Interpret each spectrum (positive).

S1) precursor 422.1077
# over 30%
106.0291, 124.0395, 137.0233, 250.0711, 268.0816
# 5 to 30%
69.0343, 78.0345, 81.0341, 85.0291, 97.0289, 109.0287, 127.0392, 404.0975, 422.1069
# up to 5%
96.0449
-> Ion formula C19H20NO10+; adduct and structure open. Energy setting: 27.5.
Peak assignments: 422.1069 C19H20NO10+ precursor | 404.0975 C19H18NO9+ (loss of H2O) | 268.0816 C12H14NO6+ | 250.0711 C12H12NO5+ | 137.0233 C7H5O3+ | 127.0392 C6H7O3+ | 124.0395 C6H6NO2+ | 109.0287 C6H5O2+ | 106.0291 C6H4NO+ | 97.0289 C5H5O2+ | 96.0449 C5H6NO+ | 85.0291 C4H5O2+ | 81.0341 C5H5O+ | 78.0345 C5H4N+ | 69.0343 C4H5O+

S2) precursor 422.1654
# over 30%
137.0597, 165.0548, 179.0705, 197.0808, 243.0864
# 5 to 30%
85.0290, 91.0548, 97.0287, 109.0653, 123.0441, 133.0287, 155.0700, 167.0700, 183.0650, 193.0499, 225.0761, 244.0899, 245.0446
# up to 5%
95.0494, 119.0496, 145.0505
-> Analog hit: a known compound | COc1c(CCC(=O)O)cccc1OC1OC(CO)C(O)C(O)C1O | [M+NH4]+ | delta +46.0055 | +CH2O2. (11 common, 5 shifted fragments) That gives C17H24O11 ([M+NH4]+). The scaffold is a hypothesis. Energy setting: 27.5.
Peak assignments: 243.0864 C11H15O6+ | 225.0761 C11H13O5+ | 197.0808 C10H13O4+ | 183.0650 C9H11O4+ | 179.0705 C10H11O3+ | 165.0548 C9H9O3+ | 155.0700 C8H11O3+ | 145.0505 C6H9O4+ | 137.0597 C8H9O2+ | 123.0441 C7H7O2+ | 119.0496 C8H7O+ | 109.0653 C7H9O+ | 97.0287 C5H5O2+ | 95.0494 C6H7O+ | 91.0548 C7H7+ | 85.0290 C4H5O2+

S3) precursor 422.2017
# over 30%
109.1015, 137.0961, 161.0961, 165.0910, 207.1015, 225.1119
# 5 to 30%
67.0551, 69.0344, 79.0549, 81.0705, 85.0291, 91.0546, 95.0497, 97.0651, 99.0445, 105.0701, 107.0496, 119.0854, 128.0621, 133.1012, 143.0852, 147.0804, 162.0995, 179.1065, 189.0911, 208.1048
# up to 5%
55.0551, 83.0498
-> C18H32NO10+; most likely C18H28O10 as [M+NH4]+. No structure assigned. Energy setting: 27.5.
Ranked candidates for C18H28O10 [M+NH4]+: CC(=CC=CCC(C)C(O)CC(=O)O)C(=O)OC1OC(CO)C(O)C(O)C1O 0.06 | CC(=CC=CCC(C)C(CC(=O)O)OC1OC(CO)C(O)C(O)C1O)C(=O)O 0.04 | something else 0.90
Peak assignments: 225.1119 C12H17O4+ | 207.1015 C12H15O3+ | 189.0911 C12H13O2+ | 179.1065 C11H15O2+ | 165.0910 C10H13O2+ | 161.0961 C11H13O+ | 147.0804 C10H11O+ | 143.0852 C11H11+ | 137.0961 C9H13O+ | 133.1012 C10H13+ | 119.0854 C9H11+ | 109.1015 C8H13+ | 107.0496 C7H7O+ | 105.0701 C8H9+ | 99.0445 C5H7O2+ | 97.0651 C6H9O+ | 95.0497 C6H7O+ | 91.0546 C7H7+ | 85.0291 C4H5O2+ | 83.0498 C5H7O+ | 81.0705 C6H9+ | 79.0549 C6H7+ | 69.0344 C4H5O+ | 67.0551 C5H7+ | 55.0551 C4H7+

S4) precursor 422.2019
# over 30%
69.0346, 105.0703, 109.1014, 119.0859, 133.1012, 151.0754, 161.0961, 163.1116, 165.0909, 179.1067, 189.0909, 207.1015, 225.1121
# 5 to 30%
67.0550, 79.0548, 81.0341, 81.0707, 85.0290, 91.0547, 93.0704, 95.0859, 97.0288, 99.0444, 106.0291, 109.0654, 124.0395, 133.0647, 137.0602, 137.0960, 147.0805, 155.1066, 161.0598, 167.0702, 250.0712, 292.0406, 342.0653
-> Ion formula C18H32NO10+; adduct and structure open. Energy setting: 27.5.
Peak assignments: 225.1121 C12H17O4+ | 207.1015 C12H15O3+ | 189.0909 C12H13O2+ | 179.1067 C11H15O2+ | 167.0702 C9H11O3+ | 165.0909 C10H13O2+ | 163.1116 C11H15O+ | 161.0961 C11H13O+ | 161.0598 C10H9O2+ | 155.1066 C9H15O2+ | 151.0754 C9H11O2+ | 147.0805 C10H11O+ | 137.0960 C9H13O+ | 137.0602 C8H9O2+ | 133.1012 C10H13+ | 133.0647 C9H9O+ | 119.0859 C9H11+ | 109.1014 C8H13+ | 109.0654 C7H9O+ | 105.0703 C8H9+ | 99.0444 C5H7O2+ | 97.0288 C5H5O2+ | 95.0859 C7H11+ | 93.0704 C7H9+ | 91.0547 C7H7+ | 85.0290 C4H5O2+ | 81.0707 C6H9+ | 81.0341 C5H5O+ | 79.0548 C6H7+ | 67.0550 C5H7+

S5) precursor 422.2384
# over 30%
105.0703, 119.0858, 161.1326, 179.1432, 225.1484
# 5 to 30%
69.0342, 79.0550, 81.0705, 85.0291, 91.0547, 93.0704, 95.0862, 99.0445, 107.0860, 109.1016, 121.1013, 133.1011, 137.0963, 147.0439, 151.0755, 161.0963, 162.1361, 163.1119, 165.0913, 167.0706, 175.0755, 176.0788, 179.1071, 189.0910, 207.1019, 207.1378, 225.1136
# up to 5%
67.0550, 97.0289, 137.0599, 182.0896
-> C19H36NO9+; most likely C19H32O9 as [M+NH4]+. No structure assigned. Energy setting: 27.5.
Peak assignments: 225.1484 C13H21O3+ | 207.1378 C13H19O2+ | 207.1019 C12H15O3+ | 189.0910 C12H13O2+ | 179.1432 C12H19O+ | 179.1071 C11H15O2+ | 175.0755 C11H11O2+ | 167.0706 C9H11O3+ | 165.0913 C10H13O2+ | 163.1119 C11H15O+ | 161.1326 C12H17+ | 161.0963 C11H13O+ | 151.0755 C9H11O2+ | 147.0439 C9H7O2+ | 137.0963 C9H13O+ | 137.0599 C8H9O2+ | 133.1011 C10H13+ | 121.1013 C9H13+ | 119.0858 C9H11+ | 109.1016 C8H13+ | 107.0860 C8H11+ | 105.0703 C8H9+ | 99.0445 C5H7O2+ | 97.0289 C5H5O2+ | 95.0862 C7H11+ | 93.0704 C7H9+ | 91.0547 C7H7+ | 85.0291 C4H5O2+ | 81.0705 C6H9+ | 79.0550 C6H7+ | 69.0342 C4H5O+ | 67.0550 C5H7+

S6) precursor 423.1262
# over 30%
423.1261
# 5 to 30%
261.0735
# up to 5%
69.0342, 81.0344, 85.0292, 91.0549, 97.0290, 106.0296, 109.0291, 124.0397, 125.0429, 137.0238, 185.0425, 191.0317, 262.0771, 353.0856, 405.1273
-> C18H24NaO10+; most likely C18H24O10 as [M+Na]+. No structure assigned. Energy setting: 27.5.
Peak assignments: 423.1261 C18H24NaO10+ precursor | 353.0856 C14H18NaO9+ (loss of C4H6O) | 261.0735 C12H14NaO5+ | 191.0317 C8H8NaO4+ | 185.0425 C6H10NaO5+ | 137.0238 C7H5O3+ | 109.0291 C6H5O2+ | 97.0290 C5H5O2+ | 91.0549 C7H7+ | 85.0292 C4H5O2+ | 81.0344 C5H5O+ | 69.0342 C4H5O+

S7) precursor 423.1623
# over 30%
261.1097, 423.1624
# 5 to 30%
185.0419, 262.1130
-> C19H28NaO9+; most likely C19H28O9 as [M+Na]+. No structure assigned. Energy setting: 27.5.
Peak assignments: 423.1624 C19H28NaO9+ precursor | 261.1097 C13H18NaO4+ | 185.0419 C6H10NaO5+

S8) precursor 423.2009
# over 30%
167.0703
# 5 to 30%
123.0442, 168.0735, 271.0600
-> C22H31O8+; most likely C22H30O8 as [M+H]+. No structure assigned. Energy setting: 27.5.
Ranked candidates for C22H30O8 [M+H]+: 5,5'-Dimethoxysecoisolariciresinol, COc1cc(CC(CO)C(CO)Cc2cc(OC)c(O)c(OC)c2)cc(OC)c1O 0.13 | COc1cc(CC(CO)Oc2c(OC)cc(CCCO)cc2OC)cc(OC)c1O (in silico) 0.08 | something else 0.79
Peak assignments: 167.0703 C9H11O3+ | 123.0442 C7H7O2+

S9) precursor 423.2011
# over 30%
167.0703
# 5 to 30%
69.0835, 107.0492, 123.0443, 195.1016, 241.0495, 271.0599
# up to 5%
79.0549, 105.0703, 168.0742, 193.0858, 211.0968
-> C22H31O8+; most likely C22H30O8 as [M+H]+. No structure assigned. Energy setting: 27.5.
Ranked candidates for C22H30O8 [M+H]+: 5,5'-Dimethoxysecoisolariciresinol, COc1cc(CC(CO)C(CO)Cc2cc(OC)c(O)c(OC)c2)cc(OC)c1O 0.13 | COc1cc(CC(CO)Oc2c(OC)cc(CCCO)cc2OC)cc(OC)c1O (in silico) 0.08 | something else 0.79
Peak assignments: 211.0968 C11H15O4+ | 195.1016 C11H15O3+ | 193.0858 C11H13O3+ | 167.0703 C9H11O3+ | 123.0443 C7H7O2+ | 107.0492 C7H7O+ | 105.0703 C8H9+ | 79.0549 C6H7+

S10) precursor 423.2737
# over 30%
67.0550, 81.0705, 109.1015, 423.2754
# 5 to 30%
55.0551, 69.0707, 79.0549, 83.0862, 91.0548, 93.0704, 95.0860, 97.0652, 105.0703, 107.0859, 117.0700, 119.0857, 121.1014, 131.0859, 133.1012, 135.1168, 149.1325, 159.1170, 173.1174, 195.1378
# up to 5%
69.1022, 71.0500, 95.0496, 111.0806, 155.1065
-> Ion formula C24H39O6+; adduct and structure open. Energy setting: 27.5.
Peak assignments: 423.2754 C24H39O6+ precursor | 195.1378 C12H19O2+ | 173.1174 C9H17O3+ | 159.1170 C12H15+ | 155.1065 C9H15O2+ | 149.1325 C11H17+ | 135.1168 C10H15+ | 133.1012 C10H13+ | 131.0859 C10H11+ | 121.1014 C9H13+ | 119.0857 C9H11+ | 117.0700 C9H9+ | 111.0806 C7H11O+ | 109.1015 C8H13+ | 107.0859 C8H11+ | 105.0703 C8H9+ | 97.0652 C6H9O+ | 95.0860 C7H11+ | 95.0496 C6H7O+ | 93.0704 C7H9+ | 91.0548 C7H7+ | 83.0862 C6H11+ | 81.0705 C6H9+ | 79.0549 C6H7+ | 71.0500 C4H7O+ | 69.0707 C5H9+ | 67.0550 C5H7+ | 55.0551 C4H7+

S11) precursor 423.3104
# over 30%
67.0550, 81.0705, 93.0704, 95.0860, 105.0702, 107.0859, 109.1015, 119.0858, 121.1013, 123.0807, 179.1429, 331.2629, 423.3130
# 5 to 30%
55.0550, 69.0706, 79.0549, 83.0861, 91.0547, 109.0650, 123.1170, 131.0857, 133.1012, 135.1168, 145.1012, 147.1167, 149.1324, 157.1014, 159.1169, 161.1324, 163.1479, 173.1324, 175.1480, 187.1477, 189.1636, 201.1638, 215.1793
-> Ion formula C25H43O5+; adduct and structure open. Energy setting: 27.5.
Peak assignments: 423.3130 C25H43O5+ precursor | 331.2629 C22H35O2+ (loss of C3H8O3) | 215.1793 C16H23+ | 201.1638 C15H21+ | 189.1636 C14H21+ | 187.1477 C14H19+ | 179.1429 C12H19O+ | 175.1480 C13H19+ | 173.1324 C13H17+ | 163.1479 C12H19+ | 161.1324 C12H17+ | 159.1169 C12H15+ | 157.1014 C12H13+ | 149.1324 C11H17+ | 147.1167 C11H15+ | 145.1012 C11H13+ | 135.1168 C10H15+ | 133.1012 C10H13+ | 131.0857 C10H11+ | 123.1170 C9H15+ | 123.0807 C8H11O+ | 121.1013 C9H13+ | 119.0858 C9H11+ | 109.1015 C8H13+ | 109.0650 C7H9O+ | 107.0859 C8H11+ | 105.0702 C8H9+ | 95.0860 C7H11+ | 93.0704 C7H9+ | 91.0547 C7H7+ | 83.0861 C6H11+ | 81.0705 C6H9+ | 79.0549 C6H7+ | 69.0706 C5H9+ | 67.0550 C5H7+ | 55.0550 C4H7+

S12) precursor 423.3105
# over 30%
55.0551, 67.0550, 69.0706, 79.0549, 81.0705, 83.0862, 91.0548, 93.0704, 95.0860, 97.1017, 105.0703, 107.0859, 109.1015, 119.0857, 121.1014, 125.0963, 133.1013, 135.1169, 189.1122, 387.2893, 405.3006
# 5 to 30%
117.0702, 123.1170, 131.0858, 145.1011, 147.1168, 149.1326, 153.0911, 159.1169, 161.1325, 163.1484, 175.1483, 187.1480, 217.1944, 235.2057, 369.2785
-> Ion formula C25H43O5+; adduct and structure open. Energy setting: 27.5.
Peak assignments: 405.3006 C25H41O4+ (loss of H2O) | 387.2893 C25H39O3+ (loss of 2 H2O) | 369.2785 C25H37O2+ (loss of 3 H2O) | 235.2057 C16H27O+ | 217.1944 C16H25+ | 189.1122 C9H17O4+ | 187.1480 C14H19+ | 175.1483 C13H19+ | 163.1484 C12H19+ | 161.1325 C12H17+ | 159.1169 C12H15+ | 153.0911 C9H13O2+ | 149.1326 C11H17+ | 147.1168 C11H15+ | 145.1011 C11H13+ | 135.1169 C10H15+ | 133.1013 C10H13+ | 131.0858 C10H11+ | 125.0963 C8H13O+ | 123.1170 C9H15+ | 121.1014 C9H13+ | 119.0857 C9H11+ | 117.0702 C9H9+ | 109.1015 C8H13+ | 107.0859 C8H11+ | 105.0703 C8H9+ | 97.1017 C7H13+ | 95.0860 C7H11+ | 93.0704 C7H9+ | 91.0548 C7H7+ | 83.0862 C6H11+ | 81.0705 C6H9+ | 79.0549 C6H7+ | 69.0706 C5H9+ | 67.0550 C5H7+ | 55.0551 C4H7+

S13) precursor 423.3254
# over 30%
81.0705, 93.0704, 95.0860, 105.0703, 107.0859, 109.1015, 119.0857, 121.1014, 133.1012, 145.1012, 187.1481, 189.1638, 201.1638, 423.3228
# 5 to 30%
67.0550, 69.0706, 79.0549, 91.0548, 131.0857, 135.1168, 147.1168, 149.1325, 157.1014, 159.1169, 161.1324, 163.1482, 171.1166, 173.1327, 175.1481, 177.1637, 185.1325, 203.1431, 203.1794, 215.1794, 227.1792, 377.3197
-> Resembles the [M+H-H2O]+ spectrum of enoxolone (CC1(C(=O)O)CCC2(C)CCC3(C)C(=CC(=O)C4C5(C)CCC(O)C(C)(C)C5CCC43C)C2C1, m/z 453.3363); the precursor differs by -CH2O. 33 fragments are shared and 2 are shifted. That gives C29H43O2+. The formula is firmer than the structure. Energy setting: 27.5.
Peak assignments: 423.3228 C29H43O2+ precursor | 377.3197 C28H41+ (loss of CH2O2) | 201.1638 C15H21+ | 189.1638 C14H21+ | 187.1481 C14H19+ | 185.1325 C14H17+ | 175.1481 C13H19+ | 173.1327 C13H17+ | 171.1166 C13H15+ | 163.1482 C12H19+ | 161.1324 C12H17+ | 159.1169 C12H15+ | 157.1014 C12H13+ | 149.1325 C11H17+ | 147.1168 C11H15+ | 145.1012 C11H13+ | 135.1168 C10H15+ | 133.1012 C10H13+ | 131.0857 C10H11+ | 121.1014 C9H13+ | 119.0857 C9H11+ | 109.1015 C8H13+ | 107.0859 C8H11+ | 105.0703 C8H9+ | 95.0860 C7H11+ | 93.0704 C7H9+ | 91.0548 C7H7+ | 81.0705 C6H9+ | 79.0549 C6H7+ | 69.0706 C5H9+ | 67.0550 C5H7+

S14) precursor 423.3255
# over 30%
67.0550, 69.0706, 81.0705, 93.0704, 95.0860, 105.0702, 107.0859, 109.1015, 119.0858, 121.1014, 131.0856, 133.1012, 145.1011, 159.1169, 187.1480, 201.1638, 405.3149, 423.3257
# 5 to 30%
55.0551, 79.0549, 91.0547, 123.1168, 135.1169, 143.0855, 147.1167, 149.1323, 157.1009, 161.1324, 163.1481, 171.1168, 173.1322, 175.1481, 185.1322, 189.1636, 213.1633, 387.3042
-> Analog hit: enoxolone | CC1(C(=O)O)CCC2(C)CCC3(C)C(=CC(=O)C4C5(C)CCC(O)C(C)(C)C5CCC43C)C2C1 | [M+H-H2O]+ | delta -30.0106 | -CH2O. 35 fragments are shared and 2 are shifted. That gives C29H43O2+. The link is tentative. Energy setting: 27.5.
Peak assignments: 423.3257 C29H43O2+ precursor | 405.3149 C29H41O+ (loss of H2O) | 201.1638 C15H21+ | 189.1636 C14H21+ | 187.1480 C14H19+ | 185.1322 C14H17+ | 175.1481 C13H19+ | 173.1322 C13H17+ | 171.1168 C13H15+ | 163.1481 C12H19+ | 161.1324 C12H17+ | 159.1169 C12H15+ | 157.1009 C12H13+ | 149.1323 C11H17+ | 147.1167 C11H15+ | 145.1011 C11H13+ | 143.0855 C11H11+ | 135.1169 C10H15+ | 133.1012 C10H13+ | 131.0856 C10H11+ | 123.1168 C9H15+ | 121.1014 C9H13+ | 119.0858 C9H11+ | 109.1015 C8H13+ | 107.0859 C8H11+ | 105.0702 C8H9+ | 95.0860 C7H11+ | 93.0704 C7H9+ | 91.0547 C7H7+ | 81.0705 C6H9+ | 79.0549 C6H7+ | 69.0706 C5H9+ | 67.0550 C5H7+ | 55.0551 C4H7+

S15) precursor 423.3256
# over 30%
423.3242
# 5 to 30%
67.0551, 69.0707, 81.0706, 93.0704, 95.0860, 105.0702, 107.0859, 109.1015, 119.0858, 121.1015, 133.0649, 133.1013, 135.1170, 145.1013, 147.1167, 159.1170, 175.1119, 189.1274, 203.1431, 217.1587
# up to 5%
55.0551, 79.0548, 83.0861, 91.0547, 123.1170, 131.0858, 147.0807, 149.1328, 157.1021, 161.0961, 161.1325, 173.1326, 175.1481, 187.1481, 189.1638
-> Ion formula C29H43O2+; adduct and structure open. Energy setting: 27.5.
Peak assignments: 423.3242 C29H43O2+ precursor | 217.1587 C15H21O+ | 203.1431 C14H19O+ | 189.1638 C14H21+ | 189.1274 C13H17O+ | 187.1481 C14H19+ | 175.1481 C13H19+ | 175.1119 C12H15O+ | 173.1326 C13H17+ | 161.1325 C12H17+ | 161.0961 C11H13O+ | 159.1170 C12H15+ | 157.1021 C12H13+ | 149.1328 C11H17+ | 147.1167 C11H15+ | 147.0807 C10H11O+ | 145.1013 C11H13+ | 135.1170 C10H15+ | 133.1013 C10H13+ | 133.0649 C9H9O+ | 131.0858 C10H11+ | 123.1170 C9H15+ | 121.1015 C9H13+ | 119.0858 C9H11+ | 109.1015 C8H13+ | 107.0859 C8H11+ | 105.0702 C8H9+ | 95.0860 C7H11+ | 93.0704 C7H9+ | 91.0547 C7H7+ | 83.0861 C6H11+ | 81.0706 C6H9+ | 79.0548 C6H7+ | 69.0707 C5H9+ | 67.0551 C5H7+ | 55.0551 C4H7+

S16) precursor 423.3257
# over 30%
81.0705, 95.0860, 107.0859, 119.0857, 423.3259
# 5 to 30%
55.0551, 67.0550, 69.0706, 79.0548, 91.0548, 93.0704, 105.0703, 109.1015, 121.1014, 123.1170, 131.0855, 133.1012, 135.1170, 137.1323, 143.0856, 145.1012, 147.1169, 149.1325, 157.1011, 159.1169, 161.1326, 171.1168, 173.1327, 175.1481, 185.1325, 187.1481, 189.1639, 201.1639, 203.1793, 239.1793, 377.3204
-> Ion formula C29H43O2+; adduct and structure open. Energy setting: 27.5.
Peak assignments: 423.3259 C29H43O2+ precursor | 377.3204 C28H41+ (loss of CH2O2) | 239.1793 C18H23+ | 203.1793 C15H23+ | 201.1639 C15H21+ | 189.1639 C14H21+ | 187.1481 C14H19+ | 185.1325 C14H17+ | 175.1481 C13H19+ | 173.1327 C13H17+ | 171.1168 C13H15+ | 161.1326 C12H17+ | 159.1169 C12H15+ | 157.1011 C12H13+ | 149.1325 C11H17+ | 147.1169 C11H15+ | 145.1012 C11H13+ | 143.0856 C11H11+ | 137.1323 C10H17+ | 135.1170 C10H15+ | 133.1012 C10H13+ | 131.0855 C10H11+ | 123.1170 C9H15+ | 121.1014 C9H13+ | 119.0857 C9H11+ | 109.1015 C8H13+ | 107.0859 C8H11+ | 105.0703 C8H9+ | 95.0860 C7H11+ | 93.0704 C7H9+ | 91.0548 C7H7+ | 81.0705 C6H9+ | 79.0548 C6H7+ | 69.0706 C5H9+ | 67.0550 C5H7+ | 55.0551 C4H7+

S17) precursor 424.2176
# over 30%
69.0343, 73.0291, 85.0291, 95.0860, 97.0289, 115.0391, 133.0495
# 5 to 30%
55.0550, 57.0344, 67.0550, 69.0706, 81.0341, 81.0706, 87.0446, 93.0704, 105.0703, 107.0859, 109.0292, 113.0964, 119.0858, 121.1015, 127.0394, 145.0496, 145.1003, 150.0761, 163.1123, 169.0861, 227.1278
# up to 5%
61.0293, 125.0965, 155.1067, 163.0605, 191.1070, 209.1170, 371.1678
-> C18H34NO10+; most likely C18H30O10 as [M+NH4]+. No structure assigned. Energy setting: 27.5.
Peak assignments: 227.1278 C12H19O4+ | 209.1170 C12H17O3+ | 191.1070 C12H15O2+ | 169.0861 C9H13O3+ | 163.1123 C11H15O+ | 163.0605 C6H11O5+ | 155.1067 C9H15O2+ | 150.0761 C5H12NO4+ | 145.0496 C6H9O4+ | 133.0495 C5H9O4+ | 127.0394 C6H7O3+ | 125.0965 C8H13O+ | 121.1015 C9H13+ | 119.0858 C9H11+ | 115.0391 C5H7O3+ | 113.0964 C7H13O+ | 109.0292 C6H5O2+ | 107.0859 C8H11+ | 105.0703 C8H9+ | 97.0289 C5H5O2+ | 95.0860 C7H11+ | 93.0704 C7H9+ | 87.0446 C4H7O2+ | 85.0291 C4H5O2+ | 81.0706 C6H9+ | 81.0341 C5H5O+ | 73.0291 C3H5O2+ | 69.0706 C5H9+ | 69.0343 C4H5O+ | 67.0550 C5H7+ | 61.0293 C2H5O2+ | 57.0344 C3H5O+ | 55.0550 C4H7+

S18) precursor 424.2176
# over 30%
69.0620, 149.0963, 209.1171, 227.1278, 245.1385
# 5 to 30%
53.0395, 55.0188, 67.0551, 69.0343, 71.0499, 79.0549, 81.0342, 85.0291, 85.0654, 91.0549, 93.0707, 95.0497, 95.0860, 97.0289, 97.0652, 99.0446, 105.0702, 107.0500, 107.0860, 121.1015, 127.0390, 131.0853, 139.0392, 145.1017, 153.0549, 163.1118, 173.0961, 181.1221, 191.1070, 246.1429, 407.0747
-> C18H34NO10+; most likely C18H30O10 as [M+NH4]+. No structure assigned. Energy setting: 27.5.
Peak assignments: 245.1385 C12H21O5+ | 227.1278 C12H19O4+ | 209.1171 C12H17O3+ | 191.1070 C12H15O2+ | 181.1221 C11H17O2+ | 173.0961 C12H13O+ | 163.1118 C11H15O+ | 153.0549 C8H9O3+ | 149.0963 C10H13O+ | 145.1017 C11H13+ | 139.0392 C7H7O3+ | 131.0853 C10H11+ | 127.0390 C6H7O3+ | 121.1015 C9H13+ | 107.0860 C8H11+ | 107.0500 C7H7O+ | 105.0702 C8H9+ | 99.0446 C5H7O2+ | 97.0652 C6H9O+ | 97.0289 C5H5O2+ | 95.0860 C7H11+ | 95.0497 C6H7O+ | 93.0707 C7H9+ | 91.0549 C7H7+ | 85.0654 C5H9O+ | 85.0291 C4H5O2+ | 81.0342 C5H5O+ | 79.0549 C6H7+ | 71.0499 C4H7O+ | 69.0343 C4H5O+ | 67.0551 C5H7+ | 55.0188 C3H3O+ | 53.0395 C4H5+

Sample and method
Study organism: Callistemon rigidus
Mass spectrometer: Q Exactive
Title: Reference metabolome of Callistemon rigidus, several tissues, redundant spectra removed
